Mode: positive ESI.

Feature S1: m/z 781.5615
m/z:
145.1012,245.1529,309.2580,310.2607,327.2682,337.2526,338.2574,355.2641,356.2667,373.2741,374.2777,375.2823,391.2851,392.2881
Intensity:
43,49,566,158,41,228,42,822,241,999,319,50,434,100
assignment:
C11H13+,C16H21O2+,C23H33+,-,C23H35O+,C24H33O+,-,C24H35O2+,-,C24H37O3+,-,-,C24H39O4+,-
Identity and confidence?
The ion is C48H77O8+. Class: Steroids and steroid derivatives. Estimated probability 1.00. Eluted at 473 s.

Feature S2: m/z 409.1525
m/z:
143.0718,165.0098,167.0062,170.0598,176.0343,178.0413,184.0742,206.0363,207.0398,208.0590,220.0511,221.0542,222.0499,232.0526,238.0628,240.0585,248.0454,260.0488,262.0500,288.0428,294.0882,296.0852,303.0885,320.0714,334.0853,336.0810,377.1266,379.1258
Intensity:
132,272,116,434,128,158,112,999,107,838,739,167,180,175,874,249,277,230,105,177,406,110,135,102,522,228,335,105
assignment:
-,C9H6ClO+,-,C11H8NO+,C9H6NO3+,C10H9ClN+,-,C11H9ClNO+,-,C10H10NO4+,C12H11ClNO+ loss of C8H15NO4,-,-,C13H11ClNO+ loss of C7H15NO4,C12H13ClNO2+ loss of C8H13NO3,-,C13H11ClNO2+ loss of C7H15NO3,C14H11ClNO2+ loss of C6H15NO3,-,-,C15H17ClNO3+ loss of C5H9NO2,C18H15ClNO+ loss of C2H11NO4,C16H16ClN2O2+ loss of C4H10O3,-,C17H17ClNO4+ (*C1=C(C(=O)OCC)C(c2ccccc2Cl)C(C(=O)OC)=C(C)N1),-,C19H22ClN2O4+ loss of CH4O,-
Annotation?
[M+H]+ of C20H25ClN2O5: amlodipine, CCOC(=O)C1=C(COCCN)NC(C)=C(C(=O)OC)C1c1ccccc1Cl. Estimated probability 0.97. Eluted at 360 s.
Candidates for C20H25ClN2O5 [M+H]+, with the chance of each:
- amlodipine, CCOC(=O)C1=C(COCCN)NC(C)=C(C(=O)OC)C1c1ccccc1Cl: 0.97
- none of these: 0.03

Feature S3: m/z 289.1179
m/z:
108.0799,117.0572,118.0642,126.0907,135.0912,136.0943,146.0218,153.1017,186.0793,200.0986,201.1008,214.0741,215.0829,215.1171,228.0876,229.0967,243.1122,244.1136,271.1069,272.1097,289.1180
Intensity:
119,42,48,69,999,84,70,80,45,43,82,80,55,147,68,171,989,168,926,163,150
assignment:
C7H10N+ loss of C8H7NO4,-,C8H8N+ loss of C7H9NO4,C7H12NO+ loss of C8H5NO3,C8H11N2+ loss of C7H6O4,-,-,C8H13N2O+ loss of C7H4O3,-,-,C12H13N2O+ loss of C3H4O3,-,C12H11N2O2+ loss of C3H6O2,C13H15N2O+ loss of C2H2O3,-,C13H13N2O2+ loss of C2H4O2,C14H15N2O2+ loss of CH2O2,-,C15H15N2O3+ loss of H2O,-,C15H17N2O4+ (precursor)
What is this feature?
C15H17N2O4+; most likely C15H16N2O4 as [M+H]+. No structure assigned. Class: Organooxygen compounds. Estimated probability 0.97. Eluted at 346 s.

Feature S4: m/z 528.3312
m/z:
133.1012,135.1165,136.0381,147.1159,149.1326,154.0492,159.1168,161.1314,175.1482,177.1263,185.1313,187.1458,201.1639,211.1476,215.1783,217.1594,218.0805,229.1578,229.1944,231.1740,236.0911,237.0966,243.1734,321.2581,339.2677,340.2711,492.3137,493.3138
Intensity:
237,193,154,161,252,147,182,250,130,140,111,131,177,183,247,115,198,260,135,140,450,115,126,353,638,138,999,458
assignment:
C10H13+,C10H15+,C7H6NO2+,C11H15+,C11H17+,C7H8NO3+,C12H15+,C12H17+,C13H19+,C12H17O+,C14H17+,-,C15H21+,C16H19+,C16H23+,C15H21O+,C12H12NO3+,C16H21O+,C17H25+,C16H23O+,C12H14NO4+,-,C17H23O+,C24H33+,C24H35O+ loss of C7H11NO5,-,C31H42NO4+ loss of 2 H2O,-
Best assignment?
C31H46NO6+; most likely C31H45NO6 as [M+H]+. No structure assigned. Class: Steroids and steroid derivatives. Estimated probability 0.97. Eluted at 493 s.
Candidates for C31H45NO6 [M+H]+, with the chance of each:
- CC(CCC(=O)Nc1ccc(O)c(C(=O)O)c1)C1CCC2C3CCC4CC(O)CCC4(C)C3CC(O)C12C (in silico): 0.18
- CC(CCC(=O)Nc1ccc(O)c(C(=O)O)c1)C1CCC2C3C(O)CC4CC(O)CCC4(C)C3CCC12C: 0.06
- none of these: 0.76

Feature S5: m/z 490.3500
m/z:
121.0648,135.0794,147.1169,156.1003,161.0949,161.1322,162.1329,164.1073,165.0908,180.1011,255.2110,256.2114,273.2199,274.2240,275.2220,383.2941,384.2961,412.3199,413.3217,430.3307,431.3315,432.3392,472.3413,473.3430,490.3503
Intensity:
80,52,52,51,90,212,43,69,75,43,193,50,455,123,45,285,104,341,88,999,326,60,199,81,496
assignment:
C8H9O+,C9H11O+,C11H15+,C8H14NO2+,C11H13O+,C12H17+,-,C10H14NO+,C10H13O2+,C10H14NO2+,C19H27+,-,C19H29O+,-,-,C26H39O2+ loss of C3H9NO3,-,C27H42NO2+ loss of C2H6O3,-,C27H44NO3+ loss of C2H4O2,-,-,C29H46NO4+ loss of H2O,-,C29H48NO5+ (precursor)
Identity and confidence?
C29H48NO5+; most likely C29H47NO5 as [M+H]+. No structure assigned. Estimated probability 0.94. Eluted at 370 s.
Candidates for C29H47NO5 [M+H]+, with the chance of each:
- CC(=O)OC1CC(CO)CNC12OC1CC3C4CCC5CC(O)CCC5(C)C4CCC3(C)C1C2C (in silico): 0.15
- CC(=O)OC1CCC2(C)C(CCC3C2CCC2(C)C3CC3OC4(NCC(CO)CC4O)C(C)C32)C1 (in silico): 0.03
- none of these: 0.82

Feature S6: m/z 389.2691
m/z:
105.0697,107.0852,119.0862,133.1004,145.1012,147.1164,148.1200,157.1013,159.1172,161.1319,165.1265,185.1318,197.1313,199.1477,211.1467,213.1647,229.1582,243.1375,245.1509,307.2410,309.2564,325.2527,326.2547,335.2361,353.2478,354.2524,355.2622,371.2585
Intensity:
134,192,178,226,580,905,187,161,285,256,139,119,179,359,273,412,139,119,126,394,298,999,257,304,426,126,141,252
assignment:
C8H9+,C8H11+,C9H11+,C10H13+,C11H13+,C11H15+,-,C12H13+,C12H15+,C12H17+,C11H17O+,C14H17+,C15H17+ loss of C9H20O4,C15H19+ loss of C9H18O4,C16H19+ loss of C8H18O4,C16H21+ loss of C8H16O4,C16H21O+ loss of C8H16O3,C16H19O2+ loss of C8H18O2,C16H21O2+ loss of C8H16O2,C23H31+ loss of CH6O4,C23H33+ loss of CH4O4,C23H33O+ loss of CH2O2 + H2O,-,C24H31O+ loss of 3 H2O,C24H33O2+ loss of 2 H2O,-,-,C24H35O3+ loss of H2O
Identity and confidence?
The ion is C24H37O4+. Class: Steroids and steroid derivatives. Estimated probability 1.00. Eluted at 480 s.

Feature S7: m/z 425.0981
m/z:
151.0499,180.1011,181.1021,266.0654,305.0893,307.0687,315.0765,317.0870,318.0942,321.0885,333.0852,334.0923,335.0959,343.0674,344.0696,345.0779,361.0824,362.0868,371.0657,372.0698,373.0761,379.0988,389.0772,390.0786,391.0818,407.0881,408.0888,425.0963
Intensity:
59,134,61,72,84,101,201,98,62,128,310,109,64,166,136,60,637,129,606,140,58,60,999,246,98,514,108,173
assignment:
C7H7N2O2+,-,-,C12H12NO6+ loss of C9H5NO2,C18H13N2O3+ loss of C3H4O5,C17H11N2O4+ loss of C4H6O4,C19H11N2O3+ loss of C2H6O5,-,-,C18H13N2O4+ loss of C3H4O4,C19H13N2O4+ loss of C2H4O4,-,-,-,-,-,C20H13N2O5+ loss of CH2O2 + H2O,-,C21H11N2O5+ loss of 3 H2O,-,-,-,C21H13N2O6+ loss of 2 H2O,-,-,C21H15N2O7+ loss of H2O,-,C21H17N2O8+ (precursor)
Which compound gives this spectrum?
C21H17N2O8+; most likely C21H16N2O8 as [M+H]+. No structure assigned. Class: Benzene and substituted derivatives. Estimated probability 0.90. Eluted at 364 s.

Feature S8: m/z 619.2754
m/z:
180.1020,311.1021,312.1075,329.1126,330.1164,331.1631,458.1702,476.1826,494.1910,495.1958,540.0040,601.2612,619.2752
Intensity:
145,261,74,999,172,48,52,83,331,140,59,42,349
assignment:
C10H14NO2+,C17H15N2O4+,-,C17H17N2O5+,-,-,-,-,-,-,-,C33H37N4O7+ loss of H2O,C33H39N4O8+ (precursor)
Best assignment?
C33H39N4O8+; most likely C33H38N4O8 as [M+H]+. No structure assigned. Class: Tetrapyrroles and derivatives. Estimated probability 0.90. Eluted at 343 s.

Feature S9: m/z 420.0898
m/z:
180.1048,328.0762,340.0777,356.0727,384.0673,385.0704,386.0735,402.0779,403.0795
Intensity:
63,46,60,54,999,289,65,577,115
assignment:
-,-,-,-,C16H8F2N7O3+ loss of 2 H2O,-,-,C16H10F2N7O4+ loss of H2O,-
What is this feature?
The ion is best explained as C16H12F2N7O5+. Eluted at 282 s.

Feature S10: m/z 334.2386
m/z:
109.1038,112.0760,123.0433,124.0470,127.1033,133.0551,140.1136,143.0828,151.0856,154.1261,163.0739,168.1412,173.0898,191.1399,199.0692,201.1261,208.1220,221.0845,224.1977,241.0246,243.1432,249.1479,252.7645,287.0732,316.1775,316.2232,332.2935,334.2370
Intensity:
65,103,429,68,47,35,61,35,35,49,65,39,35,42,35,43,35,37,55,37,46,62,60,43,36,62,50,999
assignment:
-,C6H10NO+,C7H7O2+,-,-,-,-,-,-,-,C10H11O2+ loss of C10H21NO,-,-,-,-,C14H17O+ loss of C6H15NO2,-,-,-,-,-,C15H21O3+ loss of C5H11N,-,-,-,-,-,C20H32NO3+ (precursor)
What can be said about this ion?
The ion is C20H32NO3+. Estimated probability 0.98. Eluted at 478 s.

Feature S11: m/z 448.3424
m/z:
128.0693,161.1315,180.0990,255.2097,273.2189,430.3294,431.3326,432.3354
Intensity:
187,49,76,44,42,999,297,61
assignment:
C6H10NO2+,C12H17+,-,C19H27+ loss of C8H19NO4,C19H29O+ loss of C8H17NO3,C27H44NO3+ loss of H2O,-,-
Annotation?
The ion is C27H46NO4+. Class: Steroids and steroid derivatives. Estimated probability 1.00. Eluted at 329 s.

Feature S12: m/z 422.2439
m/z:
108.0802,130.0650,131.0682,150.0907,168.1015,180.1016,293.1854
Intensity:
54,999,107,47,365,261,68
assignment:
C7H10N+,C9H8N+,-,C9H12NO+,C9H14NO2+,C10H14NO2+,C16H25N2O3+ loss of C9H7N
Annotation?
C25H32N3O3+; most likely C25H31N3O3 as [M+H]+. No structure assigned. Estimated probability 0.90. Eluted at 424 s.

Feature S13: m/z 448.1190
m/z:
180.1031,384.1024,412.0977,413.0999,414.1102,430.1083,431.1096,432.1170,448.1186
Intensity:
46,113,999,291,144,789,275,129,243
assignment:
-,C20H11FN7O+ loss of CH2O2 + H2O,C21H11FN7O2+ loss of 2 H2O,-,-,C21H13FN7O3+ loss of H2O,-,-,C21H15FN7O4+ (precursor)
Which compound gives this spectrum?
The ion is best explained as C21H15FN7O4+. Eluted at 293 s.

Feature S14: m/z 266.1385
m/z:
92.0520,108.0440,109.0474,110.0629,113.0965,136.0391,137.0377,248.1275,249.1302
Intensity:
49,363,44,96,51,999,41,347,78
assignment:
-,C6H6NO+ loss of C8H14O3,-,-,C7H13O+ loss of C7H7NO3,C7H6NO2+ loss of C7H14O2,-,C14H18NO3+ loss of H2O,-
Which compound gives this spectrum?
The ion is C14H20NO4+. Class: Benzene and substituted derivatives. Estimated probability 0.95. Eluted at 409 s.

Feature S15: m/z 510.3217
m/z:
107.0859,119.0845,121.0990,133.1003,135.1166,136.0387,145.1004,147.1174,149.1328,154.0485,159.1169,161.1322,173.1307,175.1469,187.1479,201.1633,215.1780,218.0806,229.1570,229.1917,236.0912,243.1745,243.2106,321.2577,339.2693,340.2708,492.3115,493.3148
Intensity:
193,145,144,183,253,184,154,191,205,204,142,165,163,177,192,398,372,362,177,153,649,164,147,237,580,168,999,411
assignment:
C8H11+,C9H11+,-,C10H13+,C10H15+,C7H6NO2+,C11H13+,C11H15+,C11H17+,C7H8NO3+,C12H15+,C12H17+,C13H17+,C13H19+,C14H19+,C15H21+,C16H23+,C12H12NO3+,C16H21O+,-,C12H14NO4+,C17H23O+,C18H27+,C24H33+ loss of C7H11NO5,C24H35O+ loss of C7H9NO4,-,C31H42NO4+ loss of H2O,-
What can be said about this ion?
The ion is C31H44NO5+. Class: Steroids and steroid derivatives. Estimated probability 0.92. Eluted at 491 s.

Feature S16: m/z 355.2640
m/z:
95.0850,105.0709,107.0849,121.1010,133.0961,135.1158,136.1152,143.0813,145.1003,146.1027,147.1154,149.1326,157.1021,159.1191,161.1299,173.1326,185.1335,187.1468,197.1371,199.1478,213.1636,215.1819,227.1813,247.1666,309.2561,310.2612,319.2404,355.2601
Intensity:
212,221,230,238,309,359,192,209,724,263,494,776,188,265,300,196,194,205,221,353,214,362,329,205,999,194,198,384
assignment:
C7H11+,C8H9+,C8H11+,C9H13+,-,C10H15+,-,-,C11H13+,-,C11H15+,C11H17+,C12H13+ loss of C12H22O2,-,-,C13H17+ loss of C11H18O2,C14H17+ loss of C10H18O2,C14H19+ loss of C10H16O2,-,C15H19+ loss of C9H16O2,C16H21+ loss of C8H14O2,-,-,C16H23O2+ loss of C8H12,C23H33+ loss of CH2O2,-,C24H31+ loss of 2 H2O,C24H35O2+ (precursor)
What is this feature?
The ion is C24H35O2+. Class: Steroids and steroid derivatives. Possibly formed in the source. Estimated probability 1.00. Eluted at 472 s.

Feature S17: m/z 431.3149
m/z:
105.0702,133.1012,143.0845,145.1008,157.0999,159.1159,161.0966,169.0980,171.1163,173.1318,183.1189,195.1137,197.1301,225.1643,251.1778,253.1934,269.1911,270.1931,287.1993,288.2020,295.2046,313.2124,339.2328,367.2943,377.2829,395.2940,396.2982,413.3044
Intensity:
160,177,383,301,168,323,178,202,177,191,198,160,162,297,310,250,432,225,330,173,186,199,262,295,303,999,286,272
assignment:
C8H9+,C10H13+,C11H11+,C11H13+,C12H13+,C12H15+,C11H13O+,-,C13H15+,C13H17+,-,-,C15H17+,C17H21+,-,C19H25+ loss of C8H18O4,C19H25O+ loss of C8H18O3,-,C19H27O2+ loss of C8H16O2,-,-,-,-,-,C27H37O+ loss of 3 H2O,C27H39O2+ loss of 2 H2O,-,C27H41O3+ loss of H2O
Identity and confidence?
The ion is C27H43O4+. Estimated probability 1.00. Eluted at 478 s.

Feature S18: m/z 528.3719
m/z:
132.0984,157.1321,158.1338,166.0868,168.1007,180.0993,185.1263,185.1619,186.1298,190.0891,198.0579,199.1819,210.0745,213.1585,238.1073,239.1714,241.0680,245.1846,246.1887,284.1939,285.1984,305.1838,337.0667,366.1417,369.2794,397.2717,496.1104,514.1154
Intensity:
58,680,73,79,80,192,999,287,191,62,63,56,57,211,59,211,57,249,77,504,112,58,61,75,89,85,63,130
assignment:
-,C8H17N2O+,-,C9H12NO2+,C9H14NO2+,-,-,-,-,-,-,C11H23N2O+,C10H12NO4+,C11H21N2O2+,-,C8H23N4O4+,-,C12H25N2O3+,-,-,-,C12H25N4O5+,-,-,-,-,-,-
What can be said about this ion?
C26H50N5O6+; most likely C26H49N5O6 as [M+H]+. No structure assigned. Estimated probability 0.94. Eluted at 301 s.

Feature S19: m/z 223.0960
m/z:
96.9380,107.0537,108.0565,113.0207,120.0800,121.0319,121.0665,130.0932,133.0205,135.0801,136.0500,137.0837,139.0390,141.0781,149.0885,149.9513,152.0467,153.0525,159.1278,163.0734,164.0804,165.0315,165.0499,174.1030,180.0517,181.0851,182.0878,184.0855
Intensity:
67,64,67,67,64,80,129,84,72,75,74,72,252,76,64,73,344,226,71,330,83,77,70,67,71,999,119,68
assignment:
-,-,-,-,-,-,-,-,-,C9H11O+ loss of C3H4O3,-,-,C7H7O3+ loss of C5H8O,-,-,-,-,-,-,-,-,-,-,-,-,C10H13O3+ loss of C2H2O,-,-
What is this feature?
The ion is C12H15O4+. Estimated probability 1.00. Eluted at 378 s.
Candidates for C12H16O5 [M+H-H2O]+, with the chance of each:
- CMPF, CCCc1oc(CCC(=O)O)c(C(=O)O)c1C: 0.30
- none of these: 0.70

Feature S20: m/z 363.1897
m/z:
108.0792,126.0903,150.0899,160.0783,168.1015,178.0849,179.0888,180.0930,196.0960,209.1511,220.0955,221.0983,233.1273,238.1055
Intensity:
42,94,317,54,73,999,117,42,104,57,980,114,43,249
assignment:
C7H10N+,C7H12NO+,C9H12NO+,-,C9H14NO2+ loss of C10H13NO3,C10H12NO2+ loss of C9H15NO3,-,-,C10H14NO3+ loss of C9H13NO2,C13H21O2+ loss of C6H6N2O3,C12H14NO3+ loss of C7H13NO2,-,C13H17N2O2+ loss of C6H10O3,C12H16NO4+ loss of C7H11NO
Annotation?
The ion is C19H27N2O5+. Estimated probability 0.91. Eluted at 333 s.

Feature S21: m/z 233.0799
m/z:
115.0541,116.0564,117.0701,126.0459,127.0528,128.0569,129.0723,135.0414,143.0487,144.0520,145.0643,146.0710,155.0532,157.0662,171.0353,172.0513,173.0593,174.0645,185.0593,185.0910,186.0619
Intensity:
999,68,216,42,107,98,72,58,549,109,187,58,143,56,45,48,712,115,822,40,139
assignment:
C9H7+ loss of C4H6O4,-,C9H9+ loss of C4H4O4,-,C10H7+ loss of C3H6O4,-,-,-,C10H7O+ loss of C3H6O3,-,C10H9O+ loss of C3H4O3,-,-,-,-,-,C11H9O2+ loss of C2H4O2,-,C12H9O2+ loss of CH4O2,-,-
What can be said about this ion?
The ion is C13H13O4+. Estimated probability 0.99. Eluted at 488 s.
Candidates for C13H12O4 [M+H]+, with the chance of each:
- methyl (2E,4E)-5-(1,3-benzodioxol-5-yl)penta-2,4-dienoate, COC(=O)C=CC=Cc1ccc2c(c1)OCO2: 0.06
- O=C1CC2Cc3cc4c(cc3CC2O1)OCO4: 0.04
- 5-(1,3-benzodioxol-5-yl)-3-methylpenta-2,4-dienoic acid, CC(C=Cc1ccc2c(c1)OCO2)=CC(=O)O: 0.04
- none of these: 0.86

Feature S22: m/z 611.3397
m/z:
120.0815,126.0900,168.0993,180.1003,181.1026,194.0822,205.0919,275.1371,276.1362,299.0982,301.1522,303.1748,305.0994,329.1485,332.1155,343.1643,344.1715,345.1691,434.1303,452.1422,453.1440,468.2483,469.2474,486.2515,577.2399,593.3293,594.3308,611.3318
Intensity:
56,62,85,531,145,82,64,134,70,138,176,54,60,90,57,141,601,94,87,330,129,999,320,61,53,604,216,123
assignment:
C8H10N+,C7H12NO+,-,-,-,C10H12NO3+,C6H13N4O4+,C15H19N2O3+,-,C11H15N4O6+,-,C22H23O+,C16H17O6+,C18H21N2O4+,C23H14N3+,C19H23N2O4+,C16H26NO7+,-,-,-,-,-,-,-,-,C33H45N4O6+ loss of H2O,-,-
Best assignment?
C33H47N4O7+; most likely C33H46N4O7 as [M+H]+. No structure assigned. Class: Tetrapyrroles and derivatives. Estimated probability 0.93. Eluted at 309 s.
Candidates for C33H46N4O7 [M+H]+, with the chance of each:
- CCC1C(C=C2NC(Cc3[nH]c(CC4NC(=O)C(C(C)O)=C4C)c(C)c3CCC(=O)O)=C(CCC(=O)O)C2C)NC(=O)C1C: 0.06
- CC=C1C(O)NC(Cc2[nH]c(C=c3[nH]c(=C(O)C4NC(=O)C(C)C4CC)c(C)c3CCC(=O)O)c(CCC(=O)O)c2C)C1C: 0.06
- none of these: 0.88

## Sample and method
Sample origin: Homo sapiens
Mass spectrometer: maXis
Study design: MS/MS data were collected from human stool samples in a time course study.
Material: stool
Method: maXis instrument, MS/MS
Study: Human Stool Study from Human Stool
Tags: Human, Time Course, Stool
